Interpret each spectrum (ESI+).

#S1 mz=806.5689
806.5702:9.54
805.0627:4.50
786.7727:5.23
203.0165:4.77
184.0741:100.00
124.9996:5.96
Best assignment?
Level 3: PC 38:6 | C46H80NO8P | [M+H]+. Only the total of carbons and double bonds is known. Retention time: 7.2 min.
Assigned peaks: m/z 124.9996 C2H6O4P+; m/z 806.5702 precursor

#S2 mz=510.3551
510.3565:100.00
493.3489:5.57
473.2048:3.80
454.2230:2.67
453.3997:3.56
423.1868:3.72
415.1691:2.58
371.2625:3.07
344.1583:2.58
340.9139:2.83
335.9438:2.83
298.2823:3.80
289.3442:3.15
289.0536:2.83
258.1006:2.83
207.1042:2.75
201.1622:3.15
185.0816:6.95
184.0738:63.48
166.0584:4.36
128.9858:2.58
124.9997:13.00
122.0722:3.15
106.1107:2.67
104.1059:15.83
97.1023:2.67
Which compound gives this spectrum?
Lipid: LPC 17:0 (C25H52NO7P, [M+H]+). Retention time: 7.7 min.
Assigned peaks: m/z 104.1059 C5H14NO+; m/z 124.9997 C2H6O4P+; m/z 184.0738 C5H15NO4P+; m/z 510.3565 precursor

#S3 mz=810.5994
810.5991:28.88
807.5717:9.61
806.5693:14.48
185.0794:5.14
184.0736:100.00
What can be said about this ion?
Lipid: PC 38:4 (C46H84NO8P, [M+H]+). Retention time: 8.0 min.
Assigned peaks: m/z 184.0736 C5H15NO4P+; m/z 810.5991 precursor

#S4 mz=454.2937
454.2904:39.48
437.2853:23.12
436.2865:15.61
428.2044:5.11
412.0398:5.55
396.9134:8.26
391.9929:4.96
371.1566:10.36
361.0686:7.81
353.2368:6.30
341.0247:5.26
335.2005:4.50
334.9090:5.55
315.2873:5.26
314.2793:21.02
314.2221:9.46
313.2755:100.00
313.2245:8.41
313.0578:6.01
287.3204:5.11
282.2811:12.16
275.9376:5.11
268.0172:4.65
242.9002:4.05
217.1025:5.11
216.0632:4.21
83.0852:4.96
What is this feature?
Level 3: LPE 16:0 | C21H44NO7P | [M+H]+. The spectrum gives chain length, not branching or attachment site. Retention time: 7.2 min.
Assigned peaks: m/z 83.0852 C6H11+; m/z 216.0632 C5H15NO6P+; m/z 454.2904 precursor

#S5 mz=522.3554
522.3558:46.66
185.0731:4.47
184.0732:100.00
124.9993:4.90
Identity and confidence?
Ion formula C26H53NO7P+; adduct and structure open. Class: Glycerophospholipids. (p = 1.00). Retention time: 7.4 min.
Assigned peaks: m/z 124.9993 C2H6O4P+; m/z 184.0732 C5H15NO4P+; m/z 522.3558 precursor

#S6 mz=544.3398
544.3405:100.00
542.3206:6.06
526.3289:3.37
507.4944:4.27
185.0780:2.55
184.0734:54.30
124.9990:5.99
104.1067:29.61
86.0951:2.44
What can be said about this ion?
LPC 20:4, C28H50NO7P, [M+H]+; lysophosphatidylcholine by its class-specific fragments. Double-bond position and branching are not determined. Retention time: 7.0 min.
Assigned peaks: m/z 104.1067 C5H14NO+; m/z 124.9990 C2H6O4P+; m/z 184.0734 C5H15NO4P+; m/z 526.3289 C28H49NO6P+; m/z 544.3405 precursor

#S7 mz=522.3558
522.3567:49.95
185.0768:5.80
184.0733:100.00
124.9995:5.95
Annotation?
Ion formula C26H53NO7P+; adduct and structure open. (p = 1.00). Retention time: 7.4 min.
Assigned peaks: m/z 124.9995 C2H6O4P+; m/z 184.0733 C5H15NO4P+; m/z 522.3567 precursor

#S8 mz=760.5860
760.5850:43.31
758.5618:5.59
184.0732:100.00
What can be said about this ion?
Level 3: PC 34:1 | C42H82NO8P | [M+H]+. Sum composition; the individual chains are not resolved. Retention time: 7.2 min.
Assigned peaks: m/z 184.0732 C5H15NO4P+; m/z 760.5850 precursor

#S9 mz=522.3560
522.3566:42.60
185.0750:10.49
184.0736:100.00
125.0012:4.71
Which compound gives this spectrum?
Ion formula C26H53NO7P+; adduct and structure open. (p = 1.00). Retention time: 7.4 min.
Assigned peaks: m/z 184.0736 C5H15NO4P+; m/z 522.3566 precursor

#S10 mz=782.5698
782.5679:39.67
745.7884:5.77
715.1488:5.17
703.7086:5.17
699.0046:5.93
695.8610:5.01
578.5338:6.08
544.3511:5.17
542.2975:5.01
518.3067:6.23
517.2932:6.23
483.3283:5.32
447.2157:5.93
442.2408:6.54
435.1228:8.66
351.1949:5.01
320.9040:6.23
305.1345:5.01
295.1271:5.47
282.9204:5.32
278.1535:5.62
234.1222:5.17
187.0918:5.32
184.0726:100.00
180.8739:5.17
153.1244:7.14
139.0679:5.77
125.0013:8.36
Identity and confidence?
Likely formula C44H80NO8P ([M+H]+, ion C44H81NO8P+). Class: Glycerophospholipids. (p = 1.00). Retention time: 7.4 min.
Assigned peaks: m/z 184.0726 C5H15NO4P+; m/z 278.1535 C19H20NO+; m/z 305.1345 C10H26O8P+; m/z 351.1949 C23H27O3+; m/z 517.2932 C26H46O8P+; m/z 782.5679 precursor

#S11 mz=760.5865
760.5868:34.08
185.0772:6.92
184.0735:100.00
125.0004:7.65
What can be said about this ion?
Level 3: PC 34:1 | C42H82NO8P | [M+H]+. Retention time: 8.2 min.
Assigned peaks: m/z 125.0004 C2H6O4P+; m/z 184.0735 C5H15NO4P+

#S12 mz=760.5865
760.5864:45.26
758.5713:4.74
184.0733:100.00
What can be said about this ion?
phosphatidylcholine; PC 34:1; C42H82NO8P; [M+H]+. Sum composition; the individual chains are not resolved. Retention time: 7.7 min.
Assigned peaks: m/z 184.0733 C5H15NO4P+; m/z 760.5864 precursor

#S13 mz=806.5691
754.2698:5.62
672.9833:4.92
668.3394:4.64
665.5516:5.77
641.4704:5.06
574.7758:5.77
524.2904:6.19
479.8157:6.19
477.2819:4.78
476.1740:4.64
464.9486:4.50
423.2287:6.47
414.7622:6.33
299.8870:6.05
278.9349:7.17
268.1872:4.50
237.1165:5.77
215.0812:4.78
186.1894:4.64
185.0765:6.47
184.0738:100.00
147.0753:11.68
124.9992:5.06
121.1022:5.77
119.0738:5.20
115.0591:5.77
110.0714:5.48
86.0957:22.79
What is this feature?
Ion formula C46H81NO8P+; adduct and structure open. Class: Glycerophospholipids. (p = 0.99). Retention time: 7.2 min.
Assigned peaks: m/z 86.0957 C5H12N+; m/z 124.9992 C2H6O4P+; m/z 184.0738 C5H15NO4P+; m/z 423.2287 C23H36O5P+; m/z 665.5516 C44H73O4+

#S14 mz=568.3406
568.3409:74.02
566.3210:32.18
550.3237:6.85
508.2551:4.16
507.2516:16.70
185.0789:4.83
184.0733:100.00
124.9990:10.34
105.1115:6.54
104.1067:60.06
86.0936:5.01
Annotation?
Fragments are those of a lysophosphatidylcholine. Mass fits LPC 22:6, C30H50NO7P, as [M+H]+. Double-bond position and branching are not determined. Retention time: 7.1 min.
Assigned peaks: m/z 104.1067 C5H14NO+; m/z 124.9990 C2H6O4P+; m/z 184.0733 C5H15NO4P+; m/z 568.3409 precursor

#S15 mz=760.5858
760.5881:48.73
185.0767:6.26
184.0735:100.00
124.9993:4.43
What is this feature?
Fragments are those of a phosphatidylcholine. Mass fits PC 34:1, C42H82NO8P, as [M+H]+. Retention time: 8.3 min.
Assigned peaks: m/z 124.9993 C2H6O4P+; m/z 184.0735 C5H15NO4P+; m/z 760.5881 precursor

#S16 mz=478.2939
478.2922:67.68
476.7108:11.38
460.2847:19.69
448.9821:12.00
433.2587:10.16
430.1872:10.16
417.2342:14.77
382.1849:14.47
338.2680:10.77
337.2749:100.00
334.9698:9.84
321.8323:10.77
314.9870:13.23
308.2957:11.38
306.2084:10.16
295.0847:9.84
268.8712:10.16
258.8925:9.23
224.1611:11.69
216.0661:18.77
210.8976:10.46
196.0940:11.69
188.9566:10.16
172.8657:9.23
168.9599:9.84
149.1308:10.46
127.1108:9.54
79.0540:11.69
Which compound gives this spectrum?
Level 3: LPE 18:2 | C23H44NO7P | [M+H]+. Double-bond position and branching are not determined. Retention time: 7.0 min.
Assigned peaks: m/z 79.0540 C6H7+; m/z 127.1108 C8H15O+; m/z 216.0661 C12H10NO3+; m/z 308.2957 C20H38NO+; m/z 338.2680 C20H36NO3+; m/z 478.2922 precursor

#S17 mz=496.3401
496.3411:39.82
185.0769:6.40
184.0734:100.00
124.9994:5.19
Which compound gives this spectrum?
Ion formula C24H51NO7P+; adduct and structure open. (p = 0.99). Retention time: 7.1 min.
Assigned peaks: m/z 124.9994 C2H6O4P+; m/z 184.0734 C5H15NO4P+; m/z 496.3411 precursor

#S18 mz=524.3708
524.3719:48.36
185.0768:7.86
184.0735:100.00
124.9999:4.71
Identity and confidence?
Ion formula C26H55NO7P+; adduct and structure open. (p = 1.00). Retention time: 8.0 min.
Assigned peaks: m/z 124.9999 C2H6O4P+; m/z 184.0735 C5H15NO4P+; m/z 524.3719 precursor

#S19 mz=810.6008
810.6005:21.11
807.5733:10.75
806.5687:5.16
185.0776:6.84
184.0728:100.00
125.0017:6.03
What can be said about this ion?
Likely formula C46H84NO8P ([M+H]+, ion C46H85NO8P+). Class: Glycerophospholipids. (p = 0.97). Retention time: 8.1 min.
Assigned peaks: m/z 184.0728 C5H15NO4P+; m/z 810.6005 precursor

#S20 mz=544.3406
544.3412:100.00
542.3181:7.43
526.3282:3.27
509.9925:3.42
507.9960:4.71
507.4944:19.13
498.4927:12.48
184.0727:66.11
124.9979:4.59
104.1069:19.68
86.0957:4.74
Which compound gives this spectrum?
Fragments are those of a lysophosphatidylcholine. Mass fits LPC 20:4, C28H50NO7P, as [M+H]+. The chain is known only by its carbons and double bonds. Retention time: 7.1 min.
Assigned peaks: m/z 86.0957 C5H12N+; m/z 104.1069 C5H14NO+; m/z 184.0727 C5H15NO4P+; m/z 526.3282 C28H49NO6P+; m/z 544.3412 precursor

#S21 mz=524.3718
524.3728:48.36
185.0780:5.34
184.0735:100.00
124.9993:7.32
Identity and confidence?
Ion formula C26H55NO7P+; adduct and structure open. Class: Glycerophospholipids. (p = 1.00). Retention time: 8.1 min.
Assigned peaks: m/z 124.9993 C2H6O4P+; m/z 184.0735 C5H15NO4P+; m/z 524.3728 precursor

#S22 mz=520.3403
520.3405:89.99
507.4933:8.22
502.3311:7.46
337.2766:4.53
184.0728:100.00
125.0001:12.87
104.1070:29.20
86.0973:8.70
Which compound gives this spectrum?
lysophosphatidylcholine; LPC 18:2; C26H50NO7P; [M+H]+. Retention time: 7.1 min.
Assigned peaks: m/z 86.0973 C5H12N+; m/z 104.1070 C5H14NO+; m/z 125.0001 C2H6O4P+; m/z 184.0728 C5H15NO4P+; m/z 520.3405 precursor

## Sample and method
Acquired on: maXis 4G
Study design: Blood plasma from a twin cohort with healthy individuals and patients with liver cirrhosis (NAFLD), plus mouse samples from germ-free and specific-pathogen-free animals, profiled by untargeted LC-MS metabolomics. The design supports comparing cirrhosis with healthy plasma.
Sample: run type: blank
Project: Nobel twin study blood plasma
